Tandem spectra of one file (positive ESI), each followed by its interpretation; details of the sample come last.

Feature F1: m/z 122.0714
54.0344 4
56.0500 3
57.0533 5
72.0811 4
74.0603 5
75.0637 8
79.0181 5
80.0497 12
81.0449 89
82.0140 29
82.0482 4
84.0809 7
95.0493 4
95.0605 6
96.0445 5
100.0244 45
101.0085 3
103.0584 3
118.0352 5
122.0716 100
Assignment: Composition C6H8N3+; not identified further. Retention 17 s.
Peaks:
  54.0344 C3H4N+ (C3H4N2 lost)
  80.0497 C5H6N+ (CH2N2 lost)
  81.0449 C4H5N2+ (C2H3N lost)
  95.0605 C5H7N2+ (HCN lost)
  122.0716 C6H8N3+ precursor

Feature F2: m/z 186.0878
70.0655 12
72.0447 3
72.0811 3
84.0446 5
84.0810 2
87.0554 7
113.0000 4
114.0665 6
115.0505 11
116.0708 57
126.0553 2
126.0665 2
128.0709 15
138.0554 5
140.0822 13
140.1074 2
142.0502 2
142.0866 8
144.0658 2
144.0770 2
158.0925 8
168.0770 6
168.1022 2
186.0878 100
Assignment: Ion formula probably C7H12N3O3+. Retention 18 s.
Peaks:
  70.0655 C4H8N+
  72.0447 C3H6NO+
  72.0811 C4H10N+
  84.0446 C4H6NO+
  87.0554 C3H7N2O+ (C4H5NO2 lost)
  114.0665 C4H8N3O+ (C3H4O2 lost)
  115.0505 C4H7N2O2+ (C3H5NO lost)
  116.0708 C5H10NO2+ (C2H2N2O lost)
  126.0665 C5H8N3O+ (C2H4O2 lost)
  128.0709 C6H10NO2+ (CH2N2O lost)
  140.0822 C6H10N3O+ (CH2O2 lost)
  158.0925 C6H12N3O2+ (CO lost)
  168.0770 C7H10N3O2+ (H2O lost)
  186.0878 C7H12N3O3+ precursor
Candidates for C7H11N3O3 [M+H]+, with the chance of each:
  N=C(N)C(=O)N1CCCC1C(=O)O (in silico) 0.11
  none of these 0.89

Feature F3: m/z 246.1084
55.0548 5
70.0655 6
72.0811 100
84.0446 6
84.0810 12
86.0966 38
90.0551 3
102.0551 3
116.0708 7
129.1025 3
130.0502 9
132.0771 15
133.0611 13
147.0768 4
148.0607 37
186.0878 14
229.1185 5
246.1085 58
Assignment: Composition C9H16N3O5+; not identified further. Retention 19 s.
Peaks:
  55.0548 C4H7+
  70.0655 C4H8N+
  72.0811 C4H10N+
  84.0446 C4H6NO+
  84.0810 C5H10N+
  86.0966 C5H12N+
  116.0708 C5H10NO2+
  130.0502 C5H8NO3+
  132.0771 C4H10N3O2+
  133.0611 C4H9N2O3+
  148.0607 C5H10NO4+ (C4H6N2O lost)
  186.0878 C7H12N3O3+ (C2H4O2 lost)
  246.1085 C9H16N3O5+ precursor

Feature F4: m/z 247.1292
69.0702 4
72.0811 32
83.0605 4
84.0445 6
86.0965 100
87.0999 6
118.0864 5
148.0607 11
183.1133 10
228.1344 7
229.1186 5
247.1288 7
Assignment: Composition C10H19N2O5+; not identified further. Likely class: Carboxylic acids and derivatives. Retention 20 s.
Peaks:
  72.0811 C4H10N+
  84.0445 C4H6NO+
  86.0965 C5H12N+
  118.0864 C5H12NO2+
  148.0607 C5H10NO4+ (C5H9NO lost)
  183.1133 C9H15N2O2+ (CH2O2 + H2O lost)
  229.1186 C10H17N2O4+ (H2O lost)
  247.1288 C10H19N2O5+ precursor

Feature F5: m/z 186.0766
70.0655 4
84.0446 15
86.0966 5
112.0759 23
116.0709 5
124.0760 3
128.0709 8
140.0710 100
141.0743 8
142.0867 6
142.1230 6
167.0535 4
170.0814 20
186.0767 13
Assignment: Composition C8H12NO4+; not identified further. Retention 24 s.
Peaks:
  84.0446 C4H6NO+
  86.0966 C5H12N+ (C3O4 lost)
  112.0759 C6H10NO+ (C2H2O3 lost)
  116.0709 C5H10NO2+ (C3H2O2 lost)
  128.0709 C6H10NO2+ (C2H2O2 lost)
  140.0710 C7H10NO2+ (CH2O2 lost)
  142.0867 C7H12NO2+ (CO2 lost)
  186.0767 C8H12NO4+ precursor

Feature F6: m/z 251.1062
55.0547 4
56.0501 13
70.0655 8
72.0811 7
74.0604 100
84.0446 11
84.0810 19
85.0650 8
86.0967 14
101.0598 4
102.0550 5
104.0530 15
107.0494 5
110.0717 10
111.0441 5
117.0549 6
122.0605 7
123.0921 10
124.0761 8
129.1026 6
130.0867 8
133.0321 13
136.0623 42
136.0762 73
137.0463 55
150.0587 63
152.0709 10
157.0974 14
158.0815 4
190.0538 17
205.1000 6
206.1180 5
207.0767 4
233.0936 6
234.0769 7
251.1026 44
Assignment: Composition C9H19N2O4S+; not identified further. Likely class: Carboxylic acids and derivatives. Retention 25 s.
Peaks:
  55.0547 C4H7+
  56.0501 C3H6N+
  70.0655 C4H8N+
  72.0811 C4H10N+
  74.0604 C3H8NO+
  84.0446 C4H6NO+
  84.0810 C5H10N+
  85.0650 C5H9O+
  86.0967 C5H12N+
  101.0598 C5H9O2+
  102.0550 C4H8NO2+
  104.0530 C4H10NS+
  107.0494 C7H7O+
  111.0441 C6H7O2+
  117.0549 C5H9O3+
  122.0605 C7H8NO+
  123.0921 C7H11N2+
  124.0761 C7H10NO+
  129.1026 C6H13N2O+
  130.0867 C6H12NO2+
  133.0321 C5H9O2S+
  136.0762 C8H10NO+
  150.0587 C5H12NO2S+
  152.0709 C8H10NO2+ (CH9NO2S lost)
  157.0974 C7H13N2O2+ (C2H6O2S lost)
  190.0538 C7H12NO3S+ (C2H7NO lost)
  205.1000 C8H17N2O2S+ (CH2O2 lost)

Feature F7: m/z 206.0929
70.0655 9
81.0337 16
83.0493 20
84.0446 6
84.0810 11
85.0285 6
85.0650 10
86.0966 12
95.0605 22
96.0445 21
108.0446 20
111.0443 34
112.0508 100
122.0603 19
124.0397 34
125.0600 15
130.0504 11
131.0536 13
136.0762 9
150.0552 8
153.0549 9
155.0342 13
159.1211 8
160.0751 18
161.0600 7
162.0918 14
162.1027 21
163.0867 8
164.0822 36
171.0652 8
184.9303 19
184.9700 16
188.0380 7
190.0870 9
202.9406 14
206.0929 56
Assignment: Composition C10H12N3O2+; not identified further. Another ion of the same compound would help confirm this. Retention 28 s.
Peaks:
  70.0655 C4H8N+
  81.0337 C5H5O+
  83.0493 C5H7O+
  84.0446 C4H6NO+
  85.0285 C4H5O2+
  85.0650 C5H9O+
  95.0605 C5H7N2+
  96.0445 C5H6NO+
  108.0446 C6H6NO+ (C4H6N2O lost)
  111.0443 C6H7O2+ (C4H5N3 lost)
  112.0508 C4H6N3O+ (C6H6O lost)
  122.0603 C7H8NO+ (C3H4N2O lost)
  124.0397 C6H6NO2+ (C4H6N2 lost)
  125.0600 C7H9O2+ (C3H3N3 lost)
  136.0762 C8H10NO+ (C2H2N2O lost)
  150.0552 C8H8NO2+ (C2H4N2 lost)
  162.1027 C9H12N3+ (CO2 lost)
  163.0867 C9H11N2O+ (HNCO lost)
  164.0822 C8H10N3O+ (C2H2O lost)
  206.0929 C10H12N3O2+ precursor

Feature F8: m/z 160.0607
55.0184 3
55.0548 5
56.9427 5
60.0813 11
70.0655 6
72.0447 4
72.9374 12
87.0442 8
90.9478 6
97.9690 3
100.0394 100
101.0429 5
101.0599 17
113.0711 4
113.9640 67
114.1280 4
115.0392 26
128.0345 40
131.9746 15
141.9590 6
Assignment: Ion C6H10NO4+, likely [M+H]+ of C6H9NO4; structure open. Retention 30 s.
Peaks:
  55.0548 C4H7+
  60.0813 C3H10N+ (C3O4 lost)
  70.0655 C4H8N+ (C2H2O4 lost)
  87.0442 C4H7O2+ (C2H3NO2 lost)
  100.0394 C4H6NO2+ (C2H4O2 lost)
  101.0599 C5H9O2+ (CHNO2 lost)
  115.0392 C5H7O3+ (CH3NO lost)
  128.0345 C5H6NO3+ (CH4O lost)
Candidates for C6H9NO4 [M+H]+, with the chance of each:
  COC(=O)CCC(=O)C(N)=O (in silico) 0.17
  none of these 0.83

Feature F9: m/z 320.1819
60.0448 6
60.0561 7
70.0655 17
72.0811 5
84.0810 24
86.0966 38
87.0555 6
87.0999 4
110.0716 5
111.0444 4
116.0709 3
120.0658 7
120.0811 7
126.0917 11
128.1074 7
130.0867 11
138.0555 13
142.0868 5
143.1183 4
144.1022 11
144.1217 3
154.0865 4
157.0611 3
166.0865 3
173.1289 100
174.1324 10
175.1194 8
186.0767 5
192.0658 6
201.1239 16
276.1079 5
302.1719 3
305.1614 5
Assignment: Ion C13H26N3O6+, likely [M+H]+ of C13H25N3O6; structure open. Retention 31 s.
Peaks:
  60.0448 C2H6NO+
  70.0655 C4H8N+
  72.0811 C4H10N+
  84.0810 C5H10N+
  86.0966 C5H12N+
  87.0555 C3H7N2O+
  110.0716 C5H8N3+
  111.0444 C6H7O2+
  120.0658 C4H10NO3+
  120.0811 C8H10N+
  126.0917 C7H12NO+
  128.1074 C7H14NO+
  130.0867 C6H12NO2+
  138.0555 C7H8NO2+
  142.0868 C7H12NO2+
  143.1183 C7H15N2O+
  144.1022 C7H14NO2+
  173.1289 C8H17N2O2+
  186.0767 C8H12NO4+
  192.0658 C10H10NO3+
  201.1239 C9H17N2O3+
Candidates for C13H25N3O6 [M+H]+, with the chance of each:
  Ser-Ile-Thr, CCC(C)C(NC(=O)C(N)CO)C(=O)NC(C(=O)O)C(C)O 0.38
  Ser-Leu-Thr, CC(C)CC(NC(=O)C(N)CO)C(=O)NC(C(=O)O)C(C)O 0.11
  CCC(C)C(NC(=O)C(N)CO)C(=O)NC(CO)C(=O)OC (in silico) 0.03
  none of these 0.48

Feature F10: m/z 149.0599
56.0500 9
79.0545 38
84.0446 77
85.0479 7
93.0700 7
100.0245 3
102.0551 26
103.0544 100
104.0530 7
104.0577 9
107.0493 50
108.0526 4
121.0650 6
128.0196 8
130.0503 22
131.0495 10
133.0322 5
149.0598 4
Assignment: Ion C9H9O2+, likely [M+H]+ of C9H8O2; structure open. Retention 33 s.
Peaks:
  79.0545 C6H7+ (C3H2O2 lost)
  93.0700 C7H9+ (C2O2 lost)
  103.0544 C8H7+ (CH2O2 lost)
  107.0493 C7H7O+ (C2H2O lost)
  121.0650 C8H9O+ (CO lost)
  131.0495 C9H7O+ (H2O lost)
  149.0598 C9H9O2+ precursor

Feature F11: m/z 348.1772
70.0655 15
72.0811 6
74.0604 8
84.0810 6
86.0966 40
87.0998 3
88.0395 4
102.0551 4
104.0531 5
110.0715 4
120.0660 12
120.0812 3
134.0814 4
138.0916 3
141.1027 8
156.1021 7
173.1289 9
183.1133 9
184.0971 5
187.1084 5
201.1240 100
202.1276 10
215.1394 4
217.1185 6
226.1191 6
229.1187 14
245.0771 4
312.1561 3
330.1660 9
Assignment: Ion C14H26N3O7+, likely [M+H]+ of C14H25N3O7; structure open. Likely class: Polypeptides. Retention 39 s.
Peaks:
  70.0655 C4H8N+
  72.0811 C4H10N+
  74.0604 C3H8NO+
  84.0810 C5H10N+
  86.0966 C5H12N+
  102.0551 C4H8NO2+
  120.0660 C4H10NO3+
  141.1027 C7H13N2O+
  156.1021 C8H14NO2+
  173.1289 C8H17N2O2+
  183.1133 C9H15N2O2+
  184.0971 C9H14NO3+
  187.1084 C8H15N2O3+
  201.1240 C9H17N2O3+
  215.1394 C10H19N2O3+
  217.1185 C9H17N2O4+
  226.1191 C10H16N3O3+
  229.1187 C10H17N2O4+
  330.1660 C14H24N3O6+ (H2O lost)
Candidates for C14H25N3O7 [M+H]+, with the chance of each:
  Asp-Leu-Thr, CC(C)CC(NC(=O)C(N)CC(=O)O)C(=O)NC(C(=O)O)C(C)O 0.13
  Asp-Ile-Thr, CCC(C)C(NC(=O)C(N)CC(=O)O)C(=O)NC(C(=O)O)C(C)O 0.07
  none of these 0.80

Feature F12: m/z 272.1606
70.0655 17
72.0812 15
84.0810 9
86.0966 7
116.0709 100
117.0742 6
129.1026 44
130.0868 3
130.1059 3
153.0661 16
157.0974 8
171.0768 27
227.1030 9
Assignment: Level 3: related to the [M+H]+ ion of Valylproline, CC(C)C(N)C(=O)N1CCCC1C(=O)O, with +C2H3NO (+57.0215 Da). Formula C12H21N3O4, [M+H]+. The link is tentative. Retention 40 s.
Peaks:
  70.0655 C4H8N+
  72.0812 C4H10N+
  84.0810 C5H10N+
  86.0966 C5H12N+
  116.0709 C5H10NO2+
  129.1026 C6H13N2O+
  130.0868 C6H12NO2+
  227.1030 C10H15N2O4+ (C2H7N lost)

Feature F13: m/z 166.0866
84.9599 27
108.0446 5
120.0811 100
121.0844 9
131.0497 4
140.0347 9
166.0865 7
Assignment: Level 3: C9H11NO2 | [M+H]+ | Phenylalanine or isomer | c1ccccc1CC(N)C(=O)O. (Carboxylic acids and derivatives). Retention 41 s.
Peaks:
  120.0811 C8H10N+ (CH2O2 lost)
  131.0497 C9H7O+ (H2O + NH3 lost)
  166.0865 C9H12NO2+ precursor

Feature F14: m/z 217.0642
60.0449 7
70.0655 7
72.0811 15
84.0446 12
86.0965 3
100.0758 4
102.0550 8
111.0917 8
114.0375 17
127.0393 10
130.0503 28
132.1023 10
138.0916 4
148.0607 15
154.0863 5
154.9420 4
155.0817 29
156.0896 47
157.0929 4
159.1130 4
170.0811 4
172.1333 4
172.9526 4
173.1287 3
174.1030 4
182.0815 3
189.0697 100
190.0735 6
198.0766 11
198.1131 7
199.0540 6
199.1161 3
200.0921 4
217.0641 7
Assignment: Ion formula probably C8H13N2O3S+. Retention 43 s.
Peaks:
  60.0449 C2H6NO+
  70.0655 C4H8N+
  72.0811 C4H10N+
  84.0446 C4H6NO+
  102.0550 C4H8NO2+
  111.0917 C6H11N2+
  114.0375 C5H8NS+
  127.0393 C6H7O3+ (C2H6N2S lost)
  130.0503 C5H8NO3+ (C3H5NS lost)
  138.0916 C8H12NO+ (HNO2S lost)
  154.0863 C8H12NO2+ (HNOS lost)
  155.0817 C7H11N2O2+ (CH2OS lost)
  170.0811 C8H12NO3+ (HNS lost)
  189.0697 C7H13N2O2S+ (CO lost)
  199.0540 C8H11N2O2S+ (H2O lost)
  217.0641 C8H13N2O3S+ precursor

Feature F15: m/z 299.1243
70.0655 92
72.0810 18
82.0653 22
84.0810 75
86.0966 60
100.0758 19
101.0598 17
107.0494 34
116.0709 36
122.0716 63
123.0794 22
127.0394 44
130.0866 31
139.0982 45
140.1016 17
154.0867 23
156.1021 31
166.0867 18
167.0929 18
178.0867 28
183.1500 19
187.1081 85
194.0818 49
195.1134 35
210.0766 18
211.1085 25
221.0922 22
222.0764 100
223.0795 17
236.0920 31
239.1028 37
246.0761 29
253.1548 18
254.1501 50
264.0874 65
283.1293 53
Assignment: Ion formula probably C13H19N2O6+. Retention 43 s.
Peaks:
  70.0655 C4H8N+
  72.0810 C4H10N+
  82.0653 C5H8N+
  84.0810 C5H10N+
  86.0966 C5H12N+
  100.0758 C5H10NO+
  101.0598 C5H9O2+
  107.0494 C7H7O+
  116.0709 C5H10NO2+
  127.0394 C6H7O3+
  130.0866 C6H12NO2+
  154.0867 C8H12NO2+
  156.1021 C8H14NO2+
  166.0867 C9H12NO2+
  178.0867 C10H12NO2+
  183.1500 C10H19N2O+
  187.1081 C8H15N2O3+
  194.0818 C10H12NO3+
  195.1134 C10H15N2O2+
  210.0766 C10H12NO4+ (C3H7NO2 lost)
  211.1085 C10H15N2O3+ (C3H4O3 lost)
  221.0922 C11H13N2O3+ (C2H6O3 lost)
  222.0764 C11H12NO4+ (C2H7NO2 lost)
  236.0920 C12H14NO4+ (CH5NO2 lost)
  239.1028 C11H15N2O4+ (C2H4O2 lost)
  246.0761 C13H12NO4+ (2 H2O + NH3 lost)
  264.0874 C13H14NO5+ (H2O + NH3 lost)

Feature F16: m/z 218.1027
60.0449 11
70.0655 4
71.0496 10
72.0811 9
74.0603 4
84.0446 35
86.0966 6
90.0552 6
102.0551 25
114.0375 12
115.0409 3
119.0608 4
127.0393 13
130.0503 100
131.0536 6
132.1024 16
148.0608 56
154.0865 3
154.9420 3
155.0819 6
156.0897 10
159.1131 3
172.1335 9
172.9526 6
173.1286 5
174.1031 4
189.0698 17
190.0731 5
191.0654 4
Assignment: Ion C9H16NO5+, likely [M+H]+ of C9H15NO5; structure open. Likely class: Carboxylic acids and derivatives. Retention 44 s.
Peaks:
  60.0449 C2H6NO+
  70.0655 C4H8N+
  71.0496 C4H7O+
  72.0811 C4H10N+
  84.0446 C4H6NO+
  86.0966 C5H12N+
  90.0552 C3H8NO2+
  102.0551 C4H8NO2+
  127.0393 C6H7O3+ (C3H9NO2 lost)
  130.0503 C5H8NO3+ (C4H8O2 lost)
  132.1024 C6H14NO2+ (C3H2O3 lost)
  148.0608 C5H10NO4+ (C4H6O lost)
Candidates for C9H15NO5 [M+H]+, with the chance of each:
  2-(butanoylamino)pentanedioic acid, CCCC(=O)NC(CCC(=O)O)C(=O)O 0.46
  none of these 0.54

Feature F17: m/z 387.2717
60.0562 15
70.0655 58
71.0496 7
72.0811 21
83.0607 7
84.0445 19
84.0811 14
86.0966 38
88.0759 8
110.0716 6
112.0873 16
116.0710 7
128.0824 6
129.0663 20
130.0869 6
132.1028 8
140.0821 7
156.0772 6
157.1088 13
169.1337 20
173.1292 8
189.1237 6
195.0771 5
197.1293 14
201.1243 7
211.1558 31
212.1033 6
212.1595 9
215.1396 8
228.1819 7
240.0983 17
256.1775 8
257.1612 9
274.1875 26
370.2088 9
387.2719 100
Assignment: Ion C17H35N6O4+, likely [M+H]+ of C17H34N6O4; structure open. Likely class: Polypeptides. Retention 48 s.
Peaks:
  70.0655 C4H8N+
  71.0496 C4H7O+
  72.0811 C4H10N+
  83.0607 C4H7N2+
  84.0445 C4H6NO+
  84.0811 C5H10N+
  86.0966 C5H12N+
  88.0759 C4H10NO+
  110.0716 C5H8N3+
  112.0873 C5H10N3+
  116.0710 C5H10NO2+
  128.0824 C5H10N3O+
  129.0663 C5H9N2O2+
  130.0869 C6H12NO2+
  132.1028 C6H14NO2+
  140.0821 C6H10N3O+
  156.0772 C6H10N3O2+
  157.1088 C6H13N4O+
  169.1337 C9H17N2O+
  173.1292 C8H17N2O2+
  189.1237 C8H17N2O3+
  195.0771 C9H11N2O3+
  197.1293 C10H17N2O2+
  201.1243 C9H17N2O3+
  211.1558 C10H19N4O+
  212.1033 C9H14N3O3+
  215.1396 C10H19N2O3+
  228.1819 C10H22N5O+
  256.1775 C11H22N5O2+
  257.1612 C11H21N4O3+
  274.1875 C11H24N5O3+
  387.2719 C17H35N6O4+ precursor

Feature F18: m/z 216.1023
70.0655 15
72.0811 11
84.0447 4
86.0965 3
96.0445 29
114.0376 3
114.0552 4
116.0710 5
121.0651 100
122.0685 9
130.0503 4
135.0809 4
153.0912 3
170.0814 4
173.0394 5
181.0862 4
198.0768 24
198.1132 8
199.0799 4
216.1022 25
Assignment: Composition C13H14NO2+; not identified further. Retention 51 s.
Peaks:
  70.0655 C4H8N+
  96.0445 C5H6NO+
  114.0552 C5H8NO2+
  116.0710 C5H10NO2+
  121.0651 C8H9O+ (C5H5NO lost)
  135.0809 C9H11O+ (C4H3NO lost)
  216.1022 C13H14NO2+ precursor

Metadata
Species: Homo sapiens
Acquired on: Q Exactive
Study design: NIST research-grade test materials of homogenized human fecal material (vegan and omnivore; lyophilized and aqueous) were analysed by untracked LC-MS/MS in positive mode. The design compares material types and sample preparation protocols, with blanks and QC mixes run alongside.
Material form: aqueous
Material: feces
Method: Q Exactive, C18 reverse phase, positive mode
Treatment: omnivore diet
Extract: methanol-water (1:1)
Project: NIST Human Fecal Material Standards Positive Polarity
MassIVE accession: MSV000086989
